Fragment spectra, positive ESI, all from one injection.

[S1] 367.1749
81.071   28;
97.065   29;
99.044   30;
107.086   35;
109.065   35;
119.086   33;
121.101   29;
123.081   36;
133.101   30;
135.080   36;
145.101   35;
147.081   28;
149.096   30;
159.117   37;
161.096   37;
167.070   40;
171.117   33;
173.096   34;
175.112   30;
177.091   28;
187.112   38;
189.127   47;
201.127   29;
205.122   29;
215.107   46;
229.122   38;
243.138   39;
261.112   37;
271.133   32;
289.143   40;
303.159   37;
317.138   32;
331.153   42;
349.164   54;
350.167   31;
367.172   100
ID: Unassigned. tR 6.5 min.

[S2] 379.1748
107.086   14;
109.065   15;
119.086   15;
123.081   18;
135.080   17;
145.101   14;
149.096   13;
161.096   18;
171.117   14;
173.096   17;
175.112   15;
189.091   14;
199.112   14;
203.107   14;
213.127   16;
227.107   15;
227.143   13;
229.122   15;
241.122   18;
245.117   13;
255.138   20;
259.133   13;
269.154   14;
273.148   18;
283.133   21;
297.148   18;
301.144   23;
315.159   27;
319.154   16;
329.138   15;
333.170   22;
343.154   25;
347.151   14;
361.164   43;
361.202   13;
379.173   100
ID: Unknown. tR 6.1 min.

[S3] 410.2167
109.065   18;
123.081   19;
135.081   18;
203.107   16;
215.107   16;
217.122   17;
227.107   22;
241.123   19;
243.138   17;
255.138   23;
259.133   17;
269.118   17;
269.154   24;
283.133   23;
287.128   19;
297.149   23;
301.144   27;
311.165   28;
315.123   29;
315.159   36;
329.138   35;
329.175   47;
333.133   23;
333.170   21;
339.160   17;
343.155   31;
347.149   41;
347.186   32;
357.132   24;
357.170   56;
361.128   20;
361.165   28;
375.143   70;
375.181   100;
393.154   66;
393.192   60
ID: C21H32NO7+; most likely C21H28O7 as [M+NH4]+. No structure assigned. tR 6.4 min.
Peak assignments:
- 109.065 C7H9O+
- 203.107 C13H15O2+
- 215.107 C14H15O2+
- 217.122 C14H17O2+
- 243.138 C16H19O2+
- 259.133 C16H19O3+
- 269.154 C18H21O2+
- 283.133 C18H19O3+
- 297.149 C19H21O3+
- 301.144 C18H21O4+
- 311.165 C20H23O3+
- 315.123 C18H19O5+
- 315.159 C19H23O4+
- 329.138 C19H21O5+
- 329.175 C20H25O4+
- 333.133 C18H21O6+
- 333.170 C19H25O5+
- 339.160 C21H23O4+
- 343.155 C20H23O5+
- 347.149 C19H23O6+
- 347.186 C20H27O5+
- 357.170 C21H25O5+
- 361.165 C20H25O6+
- 375.181 C21H27O6+
- 393.192 C21H29O7+

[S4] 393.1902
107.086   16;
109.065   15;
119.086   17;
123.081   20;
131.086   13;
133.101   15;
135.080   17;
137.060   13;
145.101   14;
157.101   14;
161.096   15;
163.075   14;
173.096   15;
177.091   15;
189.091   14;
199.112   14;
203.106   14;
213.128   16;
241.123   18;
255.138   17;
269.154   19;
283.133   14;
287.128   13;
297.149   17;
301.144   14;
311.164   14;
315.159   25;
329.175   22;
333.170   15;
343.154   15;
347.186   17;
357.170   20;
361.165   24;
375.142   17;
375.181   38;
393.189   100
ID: C21H29O7+; most likely C21H28O7 as [M+H]+. No structure assigned. tR 6.5 min.
Peak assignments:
- 107.086 C8H11+
- 109.065 C7H9O+
- 119.086 C9H11+
- 131.086 C10H11+
- 137.060 C8H9O2+
- 163.075 C10H11O2+
- 177.091 C11H13O2+
- 189.091 C12H13O2+
- 199.112 C14H15O+
- 203.106 C13H15O2+
- 213.128 C15H17O+
- 241.123 C16H17O2+
- 255.138 C17H19O2+
- 269.154 C18H21O2+
- 283.133 C18H19O3+
- 287.128 C17H19O4+
- 297.149 C19H21O3+
- 301.144 C18H21O4+
- 311.164 C20H23O3+
- 315.159 C19H23O4+
- 329.175 C20H25O4+
- 333.170 C19H25O5+
- 343.154 C20H23O5+
- 347.186 C20H27O5+
- 357.170 C21H25O5+
- 361.165 C20H25O6+
- 375.181 C21H27O6+
- 393.189 C21H29O7+ (precursor)

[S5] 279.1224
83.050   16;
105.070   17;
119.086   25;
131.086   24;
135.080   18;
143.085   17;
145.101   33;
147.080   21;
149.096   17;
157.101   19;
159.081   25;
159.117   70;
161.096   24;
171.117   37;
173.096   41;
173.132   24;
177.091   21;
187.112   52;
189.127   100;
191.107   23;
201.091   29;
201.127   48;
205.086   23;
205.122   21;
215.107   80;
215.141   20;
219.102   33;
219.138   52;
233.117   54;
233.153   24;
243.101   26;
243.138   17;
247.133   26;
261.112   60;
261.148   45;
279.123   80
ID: Composition C15H19O5+; not identified further. tR 6.5 min.
Peak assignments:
- 83.050 C5H7O+
- 105.070 C8H9+
- 119.086 C9H11+
- 131.086 C10H11+
- 143.085 C11H11+
- 147.080 C10H11O+
- 159.081 C11H11O+
- 171.117 C13H15+
- 173.132 C13H17+
- 177.091 C11H13O2+
- 189.127 C13H17O+
- 191.107 C12H15O2+
- 201.091 C13H13O2+
- 201.127 C14H17O+
- 205.086 C12H13O3+
- 205.122 C13H17O2+
- 215.107 C14H15O2+
- 219.102 C13H15O3+
- 233.117 C14H17O3+
- 243.101 C15H15O3+
- 261.112 C15H17O4+
- 279.123 C15H19O5+ (precursor)

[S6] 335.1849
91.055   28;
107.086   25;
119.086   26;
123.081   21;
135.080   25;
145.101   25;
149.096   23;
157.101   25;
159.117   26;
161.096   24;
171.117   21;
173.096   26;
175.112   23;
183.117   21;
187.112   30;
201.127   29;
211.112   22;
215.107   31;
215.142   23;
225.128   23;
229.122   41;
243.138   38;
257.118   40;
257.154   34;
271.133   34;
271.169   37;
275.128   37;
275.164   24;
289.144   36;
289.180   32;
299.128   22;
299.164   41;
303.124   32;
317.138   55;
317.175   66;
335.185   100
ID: Composition C19H27O5+; not identified further. tR 6.6 min.
Peak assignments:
- 91.055 C7H7+
- 107.086 C8H11+
- 119.086 C9H11+
- 171.117 C13H15+
- 183.117 C14H15+
- 201.127 C14H17O+
- 215.107 C14H15O2+
- 215.142 C15H19O+
- 225.128 C16H17O+
- 229.122 C15H17O2+
- 243.138 C16H19O2+
- 257.118 C16H17O3+
- 257.154 C17H21O2+
- 271.133 C17H19O3+
- 271.169 C18H23O2+
- 275.128 C16H19O4+
- 275.164 C17H23O3+
- 289.144 C17H21O4+
- 289.180 C18H25O3+
- 299.164 C19H23O3+
- 317.175 C19H25O4+
- 335.185 C19H27O5+ (precursor)

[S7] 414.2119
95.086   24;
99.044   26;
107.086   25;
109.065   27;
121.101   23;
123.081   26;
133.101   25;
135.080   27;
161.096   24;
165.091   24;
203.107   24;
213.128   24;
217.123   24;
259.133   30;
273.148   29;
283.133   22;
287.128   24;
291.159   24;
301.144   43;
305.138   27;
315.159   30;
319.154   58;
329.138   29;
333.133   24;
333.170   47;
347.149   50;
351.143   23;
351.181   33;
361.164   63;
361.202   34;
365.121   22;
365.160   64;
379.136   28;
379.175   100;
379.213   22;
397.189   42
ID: C20H32NO8+; most likely C20H28O8 as [M+NH4]+. No structure assigned. tR 6.7 min.
Peak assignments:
- 95.086 C7H11+
- 99.044 C5H7O2+
- 107.086 C8H11+
- 109.065 C7H9O+
- 165.091 C10H13O2+
- 203.107 C13H15O2+
- 213.128 C15H17O+
- 217.123 C14H17O2+
- 273.148 C17H21O3+
- 283.133 C18H19O3+
- 287.128 C17H19O4+
- 291.159 C17H23O4+
- 301.144 C18H21O4+
- 305.138 C17H21O5+
- 315.159 C19H23O4+
- 319.154 C18H23O5+
- 329.138 C19H21O5+
- 333.170 C19H25O5+
- 347.149 C19H23O6+
- 351.181 C19H27O6+
- 365.160 C19H25O7+
- 379.175 C20H27O7+

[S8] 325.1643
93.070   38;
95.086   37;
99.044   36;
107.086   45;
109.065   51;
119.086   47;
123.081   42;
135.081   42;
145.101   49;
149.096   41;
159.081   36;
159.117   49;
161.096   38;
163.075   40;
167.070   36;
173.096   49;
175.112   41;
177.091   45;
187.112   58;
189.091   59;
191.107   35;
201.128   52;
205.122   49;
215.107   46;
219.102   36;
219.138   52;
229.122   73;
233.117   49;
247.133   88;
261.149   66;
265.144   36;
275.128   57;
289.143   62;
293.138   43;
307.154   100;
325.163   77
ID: No annotation. tR 6.3 min.

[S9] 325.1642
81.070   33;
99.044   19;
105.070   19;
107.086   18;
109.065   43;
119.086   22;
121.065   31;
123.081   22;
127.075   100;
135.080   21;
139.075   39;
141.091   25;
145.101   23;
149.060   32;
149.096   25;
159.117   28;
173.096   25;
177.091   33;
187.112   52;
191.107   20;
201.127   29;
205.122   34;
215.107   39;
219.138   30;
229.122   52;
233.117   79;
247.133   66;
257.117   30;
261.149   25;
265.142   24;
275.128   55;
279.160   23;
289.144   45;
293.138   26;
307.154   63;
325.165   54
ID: C17H25O6+; most likely C17H24O6 as [M+H]+. No structure assigned. tR 6.5 min.
Peak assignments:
- 81.070 C6H9+
- 99.044 C5H7O2+
- 105.070 C8H9+
- 107.086 C8H11+
- 109.065 C7H9O+
- 119.086 C9H11+
- 121.065 C8H9O+
- 127.075 C7H11O2+
- 139.075 C8H11O2+
- 141.091 C8H13O2+
- 149.060 C9H9O2+
- 177.091 C11H13O2+
- 191.107 C12H15O2+
- 201.127 C14H17O+
- 205.122 C13H17O2+
- 215.107 C14H15O2+
- 219.138 C14H19O2+
- 229.122 C15H17O2+
- 233.117 C14H17O3+
- 247.133 C15H19O3+
- 257.117 C16H17O3+
- 261.149 C16H21O3+
- 275.128 C16H19O4+
- 279.160 C16H23O4+
- 289.144 C17H21O4+
- 293.138 C16H21O5+
- 307.154 C17H23O5+
- 325.165 C17H25O6+ (precursor)

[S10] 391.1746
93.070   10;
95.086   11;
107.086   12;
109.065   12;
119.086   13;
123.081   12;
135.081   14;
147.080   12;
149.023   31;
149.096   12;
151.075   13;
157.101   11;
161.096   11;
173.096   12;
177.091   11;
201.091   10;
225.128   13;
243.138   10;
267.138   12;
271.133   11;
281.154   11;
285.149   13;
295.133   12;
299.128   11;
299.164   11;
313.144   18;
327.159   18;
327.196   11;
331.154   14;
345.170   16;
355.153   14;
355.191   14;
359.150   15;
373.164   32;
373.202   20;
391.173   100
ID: Composition C21H27O7+; not identified further. Class: Prenol lipids. tR 6.4 min.
Peak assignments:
- 93.070 C7H9+
- 95.086 C7H11+
- 107.086 C8H11+
- 109.065 C7H9O+
- 119.086 C9H11+
- 147.080 C10H11O+
- 149.023 C8H5O3+
- 151.075 C9H11O2+
- 177.091 C11H13O2+
- 201.091 C13H13O2+
- 225.128 C16H17O+
- 243.138 C16H19O2+
- 267.138 C18H19O2+
- 271.133 C17H19O3+
- 281.154 C19H21O2+
- 285.149 C18H21O3+
- 295.133 C19H19O3+
- 299.128 C18H19O4+
- 299.164 C19H23O3+
- 313.144 C19H21O4+
- 327.159 C20H23O4+
- 331.154 C19H23O5+
- 345.170 C20H25O5+
- 359.150 C20H23O6+
- 373.164 C21H25O6+
- 391.173 C21H27O7+ (precursor)

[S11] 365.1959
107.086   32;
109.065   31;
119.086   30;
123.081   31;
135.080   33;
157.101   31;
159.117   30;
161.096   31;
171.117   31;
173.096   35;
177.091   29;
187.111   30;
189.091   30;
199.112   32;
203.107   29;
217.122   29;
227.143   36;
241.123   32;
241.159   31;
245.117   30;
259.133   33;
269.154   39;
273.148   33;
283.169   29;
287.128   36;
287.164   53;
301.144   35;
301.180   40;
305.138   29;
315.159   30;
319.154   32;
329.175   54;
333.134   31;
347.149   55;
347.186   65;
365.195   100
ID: Composition C20H29O6+; not identified further. tR 6.6 min.
Peak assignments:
- 107.086 C8H11+
- 109.065 C7H9O+
- 119.086 C9H11+
- 171.117 C13H15+
- 177.091 C11H13O2+
- 189.091 C12H13O2+
- 199.112 C14H15O+
- 203.107 C13H15O2+
- 217.122 C14H17O2+
- 227.143 C16H19O+
- 241.159 C17H21O+
- 245.117 C15H17O3+
- 259.133 C16H19O3+
- 269.154 C18H21O2+
- 273.148 C17H21O3+
- 283.169 C19H23O2+
- 287.128 C17H19O4+
- 287.164 C18H23O3+
- 301.144 C18H21O4+
- 301.180 C19H25O3+
- 305.138 C17H21O5+
- 315.159 C19H23O4+
- 319.154 C18H23O5+
- 329.175 C20H25O4+
- 347.186 C20H27O5+
- 365.195 C20H29O6+ (precursor)

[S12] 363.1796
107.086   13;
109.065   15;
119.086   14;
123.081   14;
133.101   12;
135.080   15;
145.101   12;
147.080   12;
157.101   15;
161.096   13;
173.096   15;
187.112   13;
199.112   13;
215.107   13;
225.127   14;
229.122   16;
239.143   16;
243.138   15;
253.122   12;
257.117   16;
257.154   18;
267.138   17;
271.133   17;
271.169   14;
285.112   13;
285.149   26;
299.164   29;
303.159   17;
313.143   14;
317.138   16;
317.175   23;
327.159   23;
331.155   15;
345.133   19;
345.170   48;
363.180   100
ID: Composition C20H27O6+; not identified further. tR 6.5 min.
Peak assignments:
- 107.086 C8H11+
- 109.065 C7H9O+
- 119.086 C9H11+
- 147.080 C10H11O+
- 199.112 C14H15O+
- 215.107 C14H15O2+
- 225.127 C16H17O+
- 229.122 C15H17O2+
- 239.143 C17H19O+
- 243.138 C16H19O2+
- 253.122 C17H17O2+
- 257.117 C16H17O3+
- 257.154 C17H21O2+
- 267.138 C18H19O2+
- 271.133 C17H19O3+
- 271.169 C18H23O2+
- 285.112 C17H17O4+
- 285.149 C18H21O3+
- 299.164 C19H23O3+
- 303.159 C18H23O4+
- 313.143 C19H21O4+
- 317.138 C18H21O5+
- 317.175 C19H25O4+
- 327.159 C20H23O4+
- 331.155 C19H23O5+
- 345.170 C20H25O5+
- 363.180 C20H27O6+ (precursor)

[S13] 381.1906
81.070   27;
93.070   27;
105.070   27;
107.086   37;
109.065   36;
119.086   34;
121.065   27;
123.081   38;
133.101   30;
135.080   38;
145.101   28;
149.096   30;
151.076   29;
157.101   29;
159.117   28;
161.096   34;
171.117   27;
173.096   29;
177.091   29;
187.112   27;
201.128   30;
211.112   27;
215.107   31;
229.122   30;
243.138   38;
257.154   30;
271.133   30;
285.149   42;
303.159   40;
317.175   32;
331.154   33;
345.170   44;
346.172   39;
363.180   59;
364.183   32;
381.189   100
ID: Composition C20H29O7+; not identified further. tR 6.6 min.
Peak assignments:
- 81.070 C6H9+
- 93.070 C7H9+
- 105.070 C8H9+
- 107.086 C8H11+
- 109.065 C7H9O+
- 119.086 C9H11+
- 121.065 C8H9O+
- 151.076 C9H11O2+
- 171.117 C13H15+
- 177.091 C11H13O2+
- 201.128 C14H17O+
- 215.107 C14H15O2+
- 229.122 C15H17O2+
- 243.138 C16H19O2+
- 257.154 C17H21O2+
- 271.133 C17H19O3+
- 285.149 C18H21O3+
- 303.159 C18H23O4+
- 317.175 C19H25O4+
- 331.154 C19H23O5+
- 345.170 C20H25O5+
- 363.180 C20H27O6+
- 381.189 C20H29O7+ (precursor)

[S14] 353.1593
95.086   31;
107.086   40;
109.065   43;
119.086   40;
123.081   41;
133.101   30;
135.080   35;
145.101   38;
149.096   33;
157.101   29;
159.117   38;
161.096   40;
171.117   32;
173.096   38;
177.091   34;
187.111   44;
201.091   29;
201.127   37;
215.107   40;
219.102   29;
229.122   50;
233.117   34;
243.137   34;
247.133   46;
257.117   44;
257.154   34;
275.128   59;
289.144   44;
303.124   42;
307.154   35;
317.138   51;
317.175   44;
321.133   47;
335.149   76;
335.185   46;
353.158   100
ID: Not annotated. tR 6.2 min.

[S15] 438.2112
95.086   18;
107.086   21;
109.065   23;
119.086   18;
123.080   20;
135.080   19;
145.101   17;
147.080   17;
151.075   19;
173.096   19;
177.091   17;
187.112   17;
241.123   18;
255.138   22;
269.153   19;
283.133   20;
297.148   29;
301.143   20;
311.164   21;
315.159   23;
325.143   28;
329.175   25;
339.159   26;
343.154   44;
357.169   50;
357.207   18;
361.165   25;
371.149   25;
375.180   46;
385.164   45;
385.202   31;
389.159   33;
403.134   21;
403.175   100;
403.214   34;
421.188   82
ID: C22H32NO8+; most likely C22H28O8 as [M+NH4]+. No structure assigned. tR 6.5 min.
Peak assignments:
- 95.086 C7H11+
- 107.086 C8H11+
- 109.065 C7H9O+
- 119.086 C9H11+
- 147.080 C10H11O+
- 151.075 C9H11O2+
- 177.091 C11H13O2+
- 241.123 C16H17O2+
- 255.138 C17H19O2+
- 269.153 C18H21O2+
- 297.148 C19H21O3+
- 301.143 C18H21O4+
- 311.164 C20H23O3+
- 315.159 C19H23O4+
- 325.143 C20H21O4+
- 329.175 C20H25O4+
- 339.159 C21H23O4+
- 343.154 C20H23O5+
- 357.169 C21H25O5+
- 361.165 C20H25O6+
- 371.149 C21H23O6+
- 375.180 C21H27O6+
- 389.159 C21H25O7+
- 403.175 C22H27O7+

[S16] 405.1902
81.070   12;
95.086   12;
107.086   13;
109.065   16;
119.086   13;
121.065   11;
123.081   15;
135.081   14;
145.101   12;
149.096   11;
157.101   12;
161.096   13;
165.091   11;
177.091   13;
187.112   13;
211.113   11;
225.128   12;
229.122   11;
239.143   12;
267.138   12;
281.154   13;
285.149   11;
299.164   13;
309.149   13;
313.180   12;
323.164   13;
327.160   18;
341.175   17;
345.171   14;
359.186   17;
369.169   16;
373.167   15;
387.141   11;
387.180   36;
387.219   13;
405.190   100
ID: Composition C22H29O7+; not identified further. tR 6.7 min.
Peak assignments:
- 81.070 C6H9+
- 95.086 C7H11+
- 107.086 C8H11+
- 109.065 C7H9O+
- 119.086 C9H11+
- 121.065 C8H9O+
- 165.091 C10H13O2+
- 177.091 C11H13O2+
- 211.113 C15H15O+
- 225.128 C16H17O+
- 229.122 C15H17O2+
- 239.143 C17H19O+
- 267.138 C18H19O2+
- 281.154 C19H21O2+
- 285.149 C18H21O3+
- 299.164 C19H23O3+
- 309.149 C20H21O3+
- 313.180 C20H25O3+
- 323.164 C21H23O3+
- 327.160 C20H23O4+
- 341.175 C21H25O4+
- 345.171 C20H25O5+
- 359.186 C21H27O5+
- 369.169 C22H25O5+
- 387.180 C22H27O6+
- 405.190 C22H29O7+ (precursor)

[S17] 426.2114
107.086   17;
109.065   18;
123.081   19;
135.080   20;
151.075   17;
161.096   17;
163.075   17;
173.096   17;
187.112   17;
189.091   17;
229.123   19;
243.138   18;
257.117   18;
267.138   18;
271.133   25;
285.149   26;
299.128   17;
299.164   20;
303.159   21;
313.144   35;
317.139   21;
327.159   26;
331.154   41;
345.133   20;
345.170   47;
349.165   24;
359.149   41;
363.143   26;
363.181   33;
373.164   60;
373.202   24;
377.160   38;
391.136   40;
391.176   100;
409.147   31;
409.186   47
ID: C21H32NO8+; most likely C21H28O8 as [M+NH4]+. No structure assigned. tR 6.3 min.
Peak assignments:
- 107.086 C8H11+
- 109.065 C7H9O+
- 151.075 C9H11O2+
- 163.075 C10H11O2+
- 189.091 C12H13O2+
- 229.123 C15H17O2+
- 243.138 C16H19O2+
- 267.138 C18H19O2+
- 285.149 C18H21O3+
- 299.128 C18H19O4+
- 299.164 C19H23O3+
- 303.159 C18H23O4+
- 313.144 C19H21O4+
- 317.139 C18H21O5+
- 327.159 C20H23O4+
- 331.154 C19H23O5+
- 345.133 C19H21O6+
- 345.170 C20H25O5+
- 349.165 C19H25O6+
- 359.149 C20H23O6+
- 363.181 C20H27O6+
- 373.164 C21H25O6+
- 377.160 C20H25O7+
- 391.176 C21H27O7+
- 409.186 C21H29O8+

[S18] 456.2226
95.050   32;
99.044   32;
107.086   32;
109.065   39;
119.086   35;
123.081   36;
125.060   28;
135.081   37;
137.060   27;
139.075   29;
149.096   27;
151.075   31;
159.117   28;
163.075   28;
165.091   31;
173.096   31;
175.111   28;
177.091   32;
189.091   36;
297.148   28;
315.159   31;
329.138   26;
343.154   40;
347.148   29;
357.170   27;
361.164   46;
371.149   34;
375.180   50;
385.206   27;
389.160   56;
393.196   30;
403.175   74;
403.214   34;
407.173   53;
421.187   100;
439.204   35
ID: C22H34NO9+; most likely C22H30O9 as [M+NH4]+. No structure assigned. tR 6.5 min.
Peak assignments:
- 95.050 C6H7O+
- 99.044 C5H7O2+
- 107.086 C8H11+
- 109.065 C7H9O+
- 119.086 C9H11+
- 125.060 C7H9O2+
- 137.060 C8H9O2+
- 139.075 C8H11O2+
- 151.075 C9H11O2+
- 163.075 C10H11O2+
- 165.091 C10H13O2+
- 177.091 C11H13O2+
- 189.091 C12H13O2+
- 297.148 C19H21O3+
- 315.159 C19H23O4+
- 329.138 C19H21O5+
- 343.154 C20H23O5+
- 347.148 C19H23O6+
- 357.170 C21H25O5+
- 361.164 C20H25O6+
- 371.149 C21H23O6+
- 375.180 C21H27O6+
- 389.160 C21H25O7+
- 403.175 C22H27O7+
- 421.187 C22H29O8+

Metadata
Source given for the study: environmental samples
Instrument: Q Exactive
Study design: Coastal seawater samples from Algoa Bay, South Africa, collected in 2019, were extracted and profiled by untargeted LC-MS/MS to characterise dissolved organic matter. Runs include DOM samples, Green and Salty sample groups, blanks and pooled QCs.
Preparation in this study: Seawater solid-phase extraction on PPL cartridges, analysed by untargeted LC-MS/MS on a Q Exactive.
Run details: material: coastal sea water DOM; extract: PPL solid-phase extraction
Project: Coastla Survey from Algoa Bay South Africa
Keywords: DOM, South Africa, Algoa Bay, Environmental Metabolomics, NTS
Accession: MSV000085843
